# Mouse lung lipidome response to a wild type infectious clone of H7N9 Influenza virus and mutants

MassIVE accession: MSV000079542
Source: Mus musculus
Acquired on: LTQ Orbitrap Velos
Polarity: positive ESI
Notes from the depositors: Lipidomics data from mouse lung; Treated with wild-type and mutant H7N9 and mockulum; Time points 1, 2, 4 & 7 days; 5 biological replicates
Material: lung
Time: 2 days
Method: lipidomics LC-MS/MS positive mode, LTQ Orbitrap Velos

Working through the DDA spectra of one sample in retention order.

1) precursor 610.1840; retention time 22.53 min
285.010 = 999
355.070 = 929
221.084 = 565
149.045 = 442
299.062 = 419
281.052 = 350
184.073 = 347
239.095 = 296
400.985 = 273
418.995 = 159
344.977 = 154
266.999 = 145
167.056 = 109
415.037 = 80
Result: Unknown.

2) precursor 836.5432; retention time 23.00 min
651.535 = 999
207.998 = 369
341.306 = 194 = C21H41O3+
95.086 = 152 = C7H11+
131.086 = 125 = C10H11+
184.073 = 115
91.055 = 94 = C7H7+
109.102 = 93 = C8H13+
119.086 = 87 = C9H11+
93.070 = 79 = C7H9+
145.102 = 71 = C11H13+
748.496 = 65
105.070 = 63 = C8H9+
133.102 = 63 = C10H13+
Result: Level 3: PS 40:6 | C46H78NO10P | [M+H]+.

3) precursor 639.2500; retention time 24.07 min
100.112 = 999 = C6H14N+
101.116 = 211
583.248 = 106 = C34H38F3O3S+ (CN2O lost)
527.186 = 60
582.254 = 53
184.074 = 47
488.715 = 25
171.109 = 22
132.057 = 22
223.227 = 22
579.157 = 21
215.158 = 20
Result: Ion C35H38F3N2O4S+; neutral C35H37F3N2O4S, RDBE 17; structure open.

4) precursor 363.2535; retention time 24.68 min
149.024 = 999 = C8H5O3+
251.048 = 73
109.102 = 58 = C8H13+
123.117 = 51 = C9H15+
307.109 = 44
178.231 = 29
257.289 = 28
133.099 = 27
309.089 = 25
186.779 = 25
186.789 = 23
Result: Ion C22H35O4+, likely [M+H]+ of C22H34O4; structure open. Class: Benzene and substituted derivatives.
Structure candidates for C22H34O4 [M+H]+, most likely first: Diheptyl phthalate, CCCCCCCOC(=O)c1ccccc1C(=O)OCCCCCCC 9%; 2-tetradecoxycarbonylbenzoic acid, CCCCCCCCCCCCCCOC(=O)c1ccccc1C(=O)O 5%; Diisoheptyl phthalate, CC(C)CCCCOC(=O)c1ccccc1C(=O)OCCCCC(C)C 4%; something else 82%

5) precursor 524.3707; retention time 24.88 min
184.073 = 999 = C5H15NO4P+
104.107 = 498 = C5H14NO+
524.371 = 180 = precursor
506.361 = 110 = C26H53NO6P+ (H2O lost)
341.306 = 32
258.110 = 22
Result: [M+H]+ of LPC 18:0, C26H54NO7P (rule-based lipid annotation).

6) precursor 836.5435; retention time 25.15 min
651.534 = 999
207.998 = 569
341.305 = 198 = C21H41O3+
748.493 = 169 = C42H71NO8P+ (C4H8O2 lost)
184.073 = 156
95.086 = 133 = C7H11+
749.498 = 125
120.966 = 106
131.086 = 102 = C10H11+
109.101 = 102 = C8H13+
629.550 = 94 = C41H73O4+
91.054 = 89 = C7H7+
119.086 = 82 = C9H11+
105.070 = 75 = C8H9+
Result: phosphatidylserine; PS 40:6; C46H78NO10P; [M+H]+.

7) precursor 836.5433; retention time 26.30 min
651.535 = 999
207.998 = 593
341.305 = 192 = C21H41O3+
184.073 = 185
748.494 = 142 = C42H71NO8P+ (C4H8O2 lost)
95.086 = 135 = C7H11+
749.498 = 107
120.966 = 105
109.101 = 103 = C8H13+
629.548 = 98
131.086 = 97 = C10H11+
91.055 = 86 = C7H7+
93.070 = 80 = C7H9+
119.086 = 76 = C9H11+
Result: Level 3: PS 40:6 | C46H78NO10P | [M+H]+.

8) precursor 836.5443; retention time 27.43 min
651.535 = 999
207.998 = 555
341.305 = 214 = C21H41O3+
184.073 = 206
95.086 = 143 = C7H11+
748.492 = 118 = C42H71NO8P+ (C4H8O2 lost)
629.549 = 107 = C41H73O4+
749.501 = 106
131.086 = 101 = C10H11+
120.966 = 97
109.102 = 96 = C8H13+
119.086 = 93 = C9H11+
91.054 = 85 = C7H7+
105.070 = 81 = C8H9+
Result: Level 3: PS 40:6 | C46H78NO10P | [M+H]+.

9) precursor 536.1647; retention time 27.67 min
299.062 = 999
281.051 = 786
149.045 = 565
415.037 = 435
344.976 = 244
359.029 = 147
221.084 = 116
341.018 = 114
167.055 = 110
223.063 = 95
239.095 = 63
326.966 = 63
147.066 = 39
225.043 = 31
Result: No annotation.

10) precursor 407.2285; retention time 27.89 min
136.973 = 999 = C3H5O2S2+
111.117 = 656 = C8H15+
182.978 = 234 = C4H7O4S2+
164.967 = 171 = C4H5O3S2+
108.978 = 67 = C2H5OS2+
123.116 = 62 = C9H15+
109.102 = 33
106.963 = 29
252.738 = 28
Result: Ion C20H39O4S2+, likely [M+H]+ of C20H38O4S2; structure open.
Structure candidates for C20H38O4S2 [M+H]+, most likely first: CCCCC(CC)COC(=O)CSSCC(=O)OCC(CC)CCCC 14%; CC(C)CCCCCOC(=O)CSSCC(=O)OCCCCCC(C)C 12%; octyl 2-[(2-octoxy-2-oxoethyl)disulfanyl]acetate, CCCCCCCCOC(=O)CSSCC(=O)OCCCCCCCC 6%; something else 68%

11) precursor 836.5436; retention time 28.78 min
651.535 = 999
207.998 = 619
184.074 = 325
341.306 = 218 = C21H41O3+
748.497 = 174
95.086 = 136 = C7H11+
629.549 = 122 = C41H73O4+
131.086 = 120 = C10H11+
91.055 = 117 = C7H7+
749.500 = 111
109.101 = 100 = C8H13+
120.966 = 98
119.086 = 90 = C9H11+
117.070 = 86 = C9H9+
Result: Lipid: PS 40:6 (C46H78NO10P, [M+H]+).

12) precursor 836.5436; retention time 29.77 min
651.535 = 999
207.998 = 682
184.073 = 210
341.306 = 199 = C21H41O3+
749.500 = 155
748.496 = 146 = C42H71NO8P+ (C4H8O2 lost)
95.086 = 129 = C7H11+
629.550 = 126 = C41H73O4+
120.966 = 115
91.055 = 109 = C7H7+
109.101 = 99 = C8H13+
131.086 = 97 = C10H11+
105.070 = 84 = C8H9+
117.070 = 83 = C9H9+
Result: Lipid: PS 40:6 (C46H78NO10P, [M+H]+). Sum composition; the individual chains are not resolved.

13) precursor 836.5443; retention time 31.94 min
207.998 = 999
95.086 = 523 = C7H11+
91.054 = 513 = C7H7+
341.305 = 467 = C21H41O3+
184.073 = 453
120.966 = 412
93.070 = 363 = C7H9+
117.070 = 344 = C9H9+
109.101 = 340 = C8H13+
105.070 = 336 = C8H9+
131.086 = 330 = C10H11+
119.086 = 315 = C9H11+
651.531 = 311
107.086 = 229 = C8H11+
Result: phosphatidylserine; PS 40:6; C46H78NO10P; [M+H]+.

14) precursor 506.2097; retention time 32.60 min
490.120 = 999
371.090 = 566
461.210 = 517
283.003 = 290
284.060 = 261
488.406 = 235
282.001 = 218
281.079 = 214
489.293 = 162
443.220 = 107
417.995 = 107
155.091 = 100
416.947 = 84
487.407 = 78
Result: Not annotated.

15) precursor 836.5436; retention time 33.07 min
651.535 = 999
207.998 = 612
341.305 = 241 = C21H41O3+
184.073 = 200
748.493 = 166 = C42H71NO8P+ (C4H8O2 lost)
95.086 = 138 = C7H11+
749.500 = 136
120.966 = 121
109.101 = 115 = C8H13+
131.086 = 112 = C10H11+
91.054 = 107 = C7H7+
119.086 = 101 = C9H11+
629.548 = 98
93.070 = 79 = C7H9+
Result: Level 3: PS 40:6 | C46H78NO10P | [M+H]+.

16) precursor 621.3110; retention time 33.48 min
621.312 = 999 = precursor
433.155 = 328 = C19H31O7P2+
509.187 = 317 = C25H35O7P2+
271.207 = 193 = C19H27O+
279.116 = 191 = C15H20O3P+
453.124 = 159 = C21H27O7P2+
223.053 = 142 = C11H12O3P+
335.178 = 120 = C19H28O3P+
215.144 = 101 = C15H19O+
377.093 = 47 = C15H23O7P2+
147.117 = 39 = C11H15+
565.250 = 39 = C29H43O7P2+ (C4H8 lost)
159.081 = 38 = C11H11O+
434.159 = 37
Result: Ion C33H51O7P2+, likely [M+H]+ of C33H50O7P2; structure open. Class: Benzene and substituted derivatives.
Structure candidates for C33H50O7P2 [M+H]+, most likely first: CC(C)(C)c1ccc(OP2OCC3(CO2)COP(=O)(Oc2ccc(C(C)(C)C)cc2C(C)(C)C)OC3)c(C(C)(C)C)c1 30%; CC(C)(C)c1ccc(OP2(=O)OCC3(CO2)COP(=O)(c2ccc(C(C)(C)C)cc2C(C)(C)C)OC3)c(C(C)(C)C)c1 (in silico) 4%; something else 66%

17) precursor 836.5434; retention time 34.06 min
651.536 = 999
207.998 = 460
184.074 = 327
341.305 = 230 = C21H41O3+
95.086 = 188 = C7H11+
91.055 = 141 = C7H7+
131.086 = 135 = C10H11+
119.086 = 117 = C9H11+
109.102 = 116 = C8H13+
105.070 = 111 = C8H9+
93.070 = 106 = C7H9+
120.966 = 101
145.102 = 100 = C11H13+
117.070 = 87 = C9H9+
Result: Lipid: PS 40:6 (C46H78NO10P, [M+H]+).

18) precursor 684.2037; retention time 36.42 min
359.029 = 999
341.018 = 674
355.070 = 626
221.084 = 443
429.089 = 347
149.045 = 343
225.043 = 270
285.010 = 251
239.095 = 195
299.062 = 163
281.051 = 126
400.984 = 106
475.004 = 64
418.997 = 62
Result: Not annotated.

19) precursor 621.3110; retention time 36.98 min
433.155 = 999 = C19H31O7P2+
621.311 = 949 = precursor
223.052 = 580 = C11H12O3P+
271.206 = 433 = C19H27O+
279.115 = 425 = C15H20O3P+
453.123 = 303 = C21H27O7P2+
147.117 = 301 = C11H15+
215.143 = 284 = C15H19O+
509.188 = 236 = C25H35O7P2+
244.998 = 228 = C5H11O7P2+
377.092 = 205 = C15H23O7P2+
159.081 = 156 = C11H11O+
321.030 = 140 = C11H15O7P2+
335.177 = 135 = C19H28O3P+
Result: Ion C33H51O7P2+, likely [M+H]+ of C33H50O7P2; structure open. Class: Benzene and substituted derivatives.
Structure candidates for C33H50O7P2 [M+H]+, most likely first: CC(C)(C)c1ccc(OP2OCC3(CO2)COP(=O)(Oc2ccc(C(C)(C)C)cc2C(C)(C)C)OC3)c(C(C)(C)C)c1 30%; CC(C)(C)c1ccc(OP2(=O)OCC3(CO2)COP(=O)(c2ccc(C(C)(C)C)cc2C(C)(C)C)OC3)c(C(C)(C)C)c1 (in silico) 4%; something else 66%

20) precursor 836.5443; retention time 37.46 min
651.535 = 999
207.998 = 528
341.306 = 217 = C21H41O3+
184.073 = 202
749.500 = 132
95.086 = 124 = C7H11+
131.086 = 102 = C10H11+
120.966 = 100
105.070 = 98 = C8H9+
629.551 = 98 = C41H73O4+
748.496 = 97 = C42H71NO8P+ (C4H8O2 lost)
119.086 = 92 = C9H11+
91.055 = 89 = C7H7+
109.102 = 88 = C8H13+
Result: Level 3: PS 40:6 | C46H78NO10P | [M+H]+.

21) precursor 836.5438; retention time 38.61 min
651.535 = 999
207.998 = 595
341.306 = 225 = C21H41O3+
184.074 = 205
95.086 = 150 = C7H11+
629.551 = 118 = C41H73O4+
120.966 = 106
109.102 = 99 = C8H13+
119.086 = 96 = C9H11+
749.498 = 96
131.086 = 95 = C10H11+
91.054 = 87 = C7H7+
93.070 = 84 = C7H9+
748.495 = 81 = C42H71NO8P+ (C4H8O2 lost)
Result: PS 40:6, C46H78NO10P, [M+H]+; phosphatidylserine by its class-specific fragments. Only the total of carbons and double bonds is known.

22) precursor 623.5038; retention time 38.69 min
95.086 = 999 = C7H11+
91.054 = 857 = C7H7+
623.505 = 813 = precursor
109.101 = 741 = C8H13+
131.086 = 721 = C10H11+
105.070 = 643 = C8H9+
93.070 = 634 = C7H9+
119.086 = 554 = C9H11+
117.070 = 513 = C9H9+
145.101 = 476 = C11H13+
133.101 = 353 = C10H13+
107.086 = 336 = C8H11+
123.117 = 302 = C9H15+
159.117 = 282 = C12H15+
Result: Ion C41H67O4+, likely [M+H-H2O]+ of C41H68O5; structure open. Class: Glycerolipids.

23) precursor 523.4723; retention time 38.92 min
523.472 = 999 = precursor
95.086 = 504 = C7H11+
109.101 = 341 = C8H13+
123.117 = 215 = C9H15+
211.206 = 193 = C14H27O+
97.101 = 143 = C7H13+
239.237 = 140 = C16H31O+
137.133 = 112 = C10H17+
111.117 = 106 = C8H15+
151.148 = 44 = C11H19+
193.195 = 31 = C14H25+
221.226 = 28 = C16H29+
125.133 = 20
165.164 = 16
Result: Ion formula C33H63O4+; adduct and structure open. Class: Glycerolipids.

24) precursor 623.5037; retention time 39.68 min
623.504 = 999 = precursor
95.086 = 893 = C7H11+
91.055 = 693 = C7H7+
131.086 = 612 = C10H11+
93.070 = 511 = C7H9+
109.101 = 498 = C8H13+
119.086 = 493 = C9H11+
105.070 = 467 = C8H9+
117.070 = 465 = C9H9+
133.101 = 377 = C10H13+
145.102 = 333 = C11H13+
511.261 = 284
123.117 = 284 = C9H15+
107.086 = 262 = C8H11+
Result: Ion C41H67O4+, likely [M+H-H2O]+ of C41H68O5; structure open. Class: Glycerolipids.

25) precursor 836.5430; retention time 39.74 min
651.535 = 999
207.998 = 549
184.074 = 227
341.306 = 211 = C21H41O3+
95.086 = 168 = C7H11+
109.102 = 147 = C8H13+
748.495 = 120 = C42H71NO8P+ (C4H8O2 lost)
629.550 = 117 = C41H73O4+
120.966 = 112
131.086 = 110 = C10H11+
93.070 = 106 = C7H9+
119.086 = 100 = C9H11+
749.501 = 99
91.055 = 91 = C7H7+
Result: Level 3: PS 40:6 | C46H78NO10P | [M+H]+.

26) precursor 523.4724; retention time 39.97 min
523.473 = 999 = precursor
95.086 = 529 = C7H11+
109.102 = 362 = C8H13+
123.117 = 240 = C9H15+
211.206 = 194 = C14H27O+
97.102 = 135 = C7H13+
239.237 = 133 = C16H31O+
137.133 = 118 = C10H17+
111.117 = 104 = C8H15+
193.195 = 30 = C14H25+
151.148 = 30 = C11H19+
221.227 = 29 = C16H29+
125.133 = 13
99.081 = 13
Result: Ion formula C33H63O4+; adduct and structure open. Class: Glycerolipids.

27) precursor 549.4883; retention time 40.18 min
549.489 = 999 = precursor
95.086 = 475 = C7H11+
109.102 = 305 = C8H13+
121.102 = 250 = C9H13+
135.117 = 249 = C10H15+
123.117 = 235 = C9H15+
97.102 = 208 = C7H13+
237.222 = 192 = C16H29O+
137.133 = 123 = C10H17+
149.133 = 110 = C11H17+
111.117 = 109 = C8H15+
239.238 = 108 = C16H31O+
219.211 = 83 = C16H27+
107.086 = 71 = C8H11+
Result: Ion C35H65O4+, likely [M+H-H2O]+ of C35H66O5; structure open. Class: Glycerolipids.

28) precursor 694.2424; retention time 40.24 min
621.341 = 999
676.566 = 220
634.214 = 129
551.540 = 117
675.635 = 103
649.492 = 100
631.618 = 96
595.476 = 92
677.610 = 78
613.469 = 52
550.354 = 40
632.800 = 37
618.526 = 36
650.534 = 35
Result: No confident match or formula.

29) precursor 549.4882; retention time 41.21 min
549.488 = 999 = precursor
95.086 = 482 = C7H11+
109.101 = 304 = C8H13+
121.101 = 274 = C9H13+
135.117 = 250 = C10H15+
237.221 = 231 = C16H29O+
97.101 = 223 = C7H13+
123.117 = 208 = C9H15+
239.237 = 142 = C16H31O+
137.133 = 135 = C10H17+
149.133 = 112 = C11H17+
219.211 = 112 = C16H27+
111.117 = 107 = C8H15+
93.070 = 80 = C7H9+
Result: Ion C35H65O4+, likely [M+H-H2O]+ of C35H66O5; structure open. Class: Glycerolipids.

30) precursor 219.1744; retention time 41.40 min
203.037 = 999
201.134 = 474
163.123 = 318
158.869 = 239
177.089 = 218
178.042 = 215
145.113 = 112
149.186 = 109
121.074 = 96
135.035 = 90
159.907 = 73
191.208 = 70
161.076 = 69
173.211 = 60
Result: Unassigned.

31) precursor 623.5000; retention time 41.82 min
95.086 = 999 = C7H11+
91.054 = 819 = C7H7+
131.086 = 747 = C10H11+
109.101 = 720 = C8H13+
93.070 = 622 = C7H9+
105.070 = 586 = C8H9+
117.070 = 576 = C9H9+
119.086 = 570 = C9H11+
623.504 = 548 = precursor
145.101 = 453 = C11H13+
133.101 = 334 = C10H13+
129.070 = 308 = C10H9+
107.086 = 280 = C8H11+
159.117 = 277 = C12H15+
Result: Ion C41H67O4+, likely [M+H-H2O]+ of C41H68O5; structure open. Class: Glycerolipids.

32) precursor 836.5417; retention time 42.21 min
651.535 = 999
207.998 = 337
184.073 = 307
341.306 = 207 = C21H41O3+
95.086 = 166 = C7H11+
91.055 = 102 = C7H7+
131.086 = 94 = C10H11+
105.070 = 92 = C8H9+
119.086 = 92 = C9H11+
117.070 = 89 = C9H9+
109.102 = 86 = C8H13+
93.070 = 83 = C7H9+
120.966 = 80
121.101 = 77 = C9H13+
Result: [M+H]+ of PS 40:6, C46H78NO10P (rule-based lipid annotation).

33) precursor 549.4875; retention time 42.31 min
549.488 = 999 = precursor
95.086 = 778 = C7H11+
121.101 = 516 = C9H13+
109.101 = 492 = C8H13+
135.117 = 452 = C10H15+
97.102 = 333 = C7H13+
123.117 = 331 = C9H15+
237.221 = 222 = C16H29O+
219.211 = 214 = C16H27+
137.133 = 214 = C10H17+
149.133 = 160 = C11H17+
111.117 = 154 = C8H15+
239.237 = 154 = C16H31O+
93.070 = 130 = C7H9+
Result: Ion formula C35H65O4+; adduct and structure open. Class: Glycerolipids.
